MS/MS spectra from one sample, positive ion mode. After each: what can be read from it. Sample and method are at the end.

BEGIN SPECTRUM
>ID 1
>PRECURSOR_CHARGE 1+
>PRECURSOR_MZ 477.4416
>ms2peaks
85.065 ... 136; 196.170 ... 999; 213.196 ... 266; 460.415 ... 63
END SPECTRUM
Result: Ion formula probably C30H57N2O2+. Retention time: 11.8 min.
Peaks: 85.065: C5H9O+; 196.170: C12H22NO+; 213.196: C12H25N2O+; 460.415: C30H54NO2+ (loss of NH3)

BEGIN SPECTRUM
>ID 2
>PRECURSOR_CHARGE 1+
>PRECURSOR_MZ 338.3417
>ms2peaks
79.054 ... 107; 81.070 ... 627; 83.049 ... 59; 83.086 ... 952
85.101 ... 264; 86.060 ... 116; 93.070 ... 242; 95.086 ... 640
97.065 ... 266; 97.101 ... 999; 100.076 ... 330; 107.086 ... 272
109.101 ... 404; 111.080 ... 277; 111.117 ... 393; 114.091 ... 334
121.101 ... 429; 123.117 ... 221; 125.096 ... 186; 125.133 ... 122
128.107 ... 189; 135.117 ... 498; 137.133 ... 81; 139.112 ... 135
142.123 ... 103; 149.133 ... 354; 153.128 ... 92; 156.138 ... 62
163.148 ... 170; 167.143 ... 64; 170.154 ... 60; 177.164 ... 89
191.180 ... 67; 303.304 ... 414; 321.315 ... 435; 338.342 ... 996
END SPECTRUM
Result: Composition C22H44NO+; not identified further. Likely class: Fatty Acyls. Possibly formed in the source. Retention time: 12.4 min.
Peaks: 79.054: C6H7+; 81.070: C6H9+; 83.049: C5H7O+; 83.086: C6H11+; 85.101: C6H13+; 86.060: C4H8NO+; 93.070: C7H9+; 95.086: C7H11+; 97.065: C6H9O+; 97.101: C7H13+; 100.076: C5H10NO+; 107.086: C8H11+; 109.101: C8H13+; 111.080: C7H11O+; 111.117: C8H15+; 114.091: C6H12NO+; 121.101: C9H13+; 123.117: C9H15+; 125.096: C8H13O+; 125.133: C9H17+; 128.107: C7H14NO+; 135.117: C10H15+; 137.133: C10H17+; 139.112: C9H15O+ (loss of C13H29N); 142.123: C8H16NO+ (loss of C14H28); 149.133: C11H17+ (loss of C11H27NO); 153.128: C10H17O+ (loss of C12H27N); 156.138: C9H18NO+ (loss of C13H26); 163.148: C12H19+ (loss of C10H25NO); 167.143: C11H19O+ (loss of C11H25N); 170.154: C10H20NO+ (loss of C12H24); 177.164: C13H21+ (loss of C9H23NO); 303.304: C22H39+ (loss of H2O + NH3); 321.315: C22H41O+ (loss of NH3); 338.342: C22H44NO+ (precursor)

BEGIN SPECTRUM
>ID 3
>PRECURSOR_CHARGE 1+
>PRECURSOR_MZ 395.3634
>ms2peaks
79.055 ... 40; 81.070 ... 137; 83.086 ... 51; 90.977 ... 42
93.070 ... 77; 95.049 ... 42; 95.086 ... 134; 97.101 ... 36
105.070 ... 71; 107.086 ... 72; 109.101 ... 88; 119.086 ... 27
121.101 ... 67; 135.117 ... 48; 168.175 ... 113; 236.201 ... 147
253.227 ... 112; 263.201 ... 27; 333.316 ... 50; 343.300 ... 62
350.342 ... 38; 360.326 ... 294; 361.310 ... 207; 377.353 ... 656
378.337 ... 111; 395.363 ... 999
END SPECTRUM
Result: Composition C24H47N2O2+; not identified further. Retention time: 12.4 min.
Peaks: 79.055: C6H7+; 81.070: C6H9+; 83.086: C6H11+; 93.070: C7H9+; 95.049: C6H7O+; 95.086: C7H11+; 97.101: C7H13+; 105.070: C8H9+; 107.086: C8H11+; 109.101: C8H13+; 119.086: C9H11+; 121.101: C9H13+; 135.117: C10H15+; 168.175: C11H22N+; 236.201: C15H26NO+ (loss of C9H21NO); 253.227: C15H29N2O+ (loss of C9H18O); 333.316: C23H41O+ (loss of CH6N2O); 350.342: C23H44NO+ (loss of CH3NO); 360.326: C24H42NO+ (loss of H2O + NH3); 377.353: C24H45N2O+ (loss of H2O); 378.337: C24H44NO2+ (loss of NH3); 395.363: C24H47N2O2+ (precursor)

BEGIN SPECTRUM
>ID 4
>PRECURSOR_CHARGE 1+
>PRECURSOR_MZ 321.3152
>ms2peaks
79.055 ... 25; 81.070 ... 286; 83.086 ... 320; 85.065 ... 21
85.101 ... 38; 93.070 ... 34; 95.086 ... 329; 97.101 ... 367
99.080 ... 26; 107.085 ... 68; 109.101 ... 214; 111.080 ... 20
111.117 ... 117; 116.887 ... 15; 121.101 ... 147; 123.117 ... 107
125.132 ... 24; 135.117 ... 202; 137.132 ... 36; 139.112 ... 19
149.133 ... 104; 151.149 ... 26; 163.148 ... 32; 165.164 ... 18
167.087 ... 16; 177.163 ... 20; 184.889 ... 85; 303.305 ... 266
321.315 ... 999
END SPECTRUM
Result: Composition C22H41O+; not identified further. Likely class: Fatty Acyls. Possibly formed in the source. Co-elutes with scan 2, which gives this ion as a fragment: possibly formed in the source. Retention time: 12.4 min.
Peaks: 79.055: C6H7+; 81.070: C6H9+; 83.086: C6H11+; 85.065: C5H9O+; 85.101: C6H13+; 93.070: C7H9+; 95.086: C7H11+; 97.101: C7H13+; 99.080: C6H11O+; 107.085: C8H11+; 109.101: C8H13+; 111.080: C7H11O+; 111.117: C8H15+; 121.101: C9H13+; 123.117: C9H15+ (loss of C13H26O); 125.132: C9H17+ (loss of C13H24O); 135.117: C10H15+ (loss of C12H26O); 137.132: C10H17+ (loss of C12H24O); 139.112: C9H15O+ (loss of C13H26); 149.133: C11H17+ (loss of C11H24O); 151.149: C11H19+ (loss of C11H22O); 163.148: C12H19+ (loss of C10H22O); 165.164: C12H21+ (loss of C10H20O); 177.163: C13H21+ (loss of C9H20O); 303.305: C22H39+ (loss of H2O); 321.315: C22H41O+ (precursor)

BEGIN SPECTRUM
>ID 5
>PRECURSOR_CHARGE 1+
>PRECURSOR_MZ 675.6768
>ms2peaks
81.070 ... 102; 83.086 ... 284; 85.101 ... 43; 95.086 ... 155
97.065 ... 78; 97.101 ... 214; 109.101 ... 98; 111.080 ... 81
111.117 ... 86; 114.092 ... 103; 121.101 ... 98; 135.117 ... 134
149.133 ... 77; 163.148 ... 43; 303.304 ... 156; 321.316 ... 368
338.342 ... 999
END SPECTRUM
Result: Composition C44H87N2O2+; not identified further. Likely class: Fatty Acyls. Retention time: 12.4 min.
Peaks: 81.070: C6H9+; 83.086: C6H11+; 85.101: C6H13+; 95.086: C7H11+; 97.065: C6H9O+; 97.101: C7H13+; 109.101: C8H13+; 111.080: C7H11O+; 111.117: C8H15+; 114.092: C6H12NO+; 121.101: C9H13+; 135.117: C10H15+; 149.133: C11H17+; 163.148: C12H19+; 303.304: C22H39+; 321.316: C22H41O+; 338.342: C22H44NO+

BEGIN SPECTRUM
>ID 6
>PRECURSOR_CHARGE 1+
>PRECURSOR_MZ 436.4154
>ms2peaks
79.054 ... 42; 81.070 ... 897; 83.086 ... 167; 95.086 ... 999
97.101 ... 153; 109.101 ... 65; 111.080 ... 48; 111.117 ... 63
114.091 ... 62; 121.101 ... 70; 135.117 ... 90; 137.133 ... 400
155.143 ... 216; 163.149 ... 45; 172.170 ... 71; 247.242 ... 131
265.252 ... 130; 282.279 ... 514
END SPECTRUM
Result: Ion formula probably C28H54NO2+. Retention time: 12.8 min.
Peaks: 79.054: C6H7+; 81.070: C6H9+; 83.086: C6H11+; 95.086: C7H11+; 97.101: C7H13+; 109.101: C8H13+; 111.080: C7H11O+; 111.117: C8H15+; 114.091: C6H12NO+; 121.101: C9H13+; 135.117: C10H15+; 137.133: C10H17+; 155.143: C10H19O+; 163.149: C12H19+; 172.170: C10H22NO+; 247.242: C18H31+ (loss of C10H23NO2); 265.252: C18H33O+ (loss of C10H21NO); 282.279: C18H36NO+ (loss of C10H18O)

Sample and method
Source given for the study: environmental samples
Acquired on: Q Exactive
Preparation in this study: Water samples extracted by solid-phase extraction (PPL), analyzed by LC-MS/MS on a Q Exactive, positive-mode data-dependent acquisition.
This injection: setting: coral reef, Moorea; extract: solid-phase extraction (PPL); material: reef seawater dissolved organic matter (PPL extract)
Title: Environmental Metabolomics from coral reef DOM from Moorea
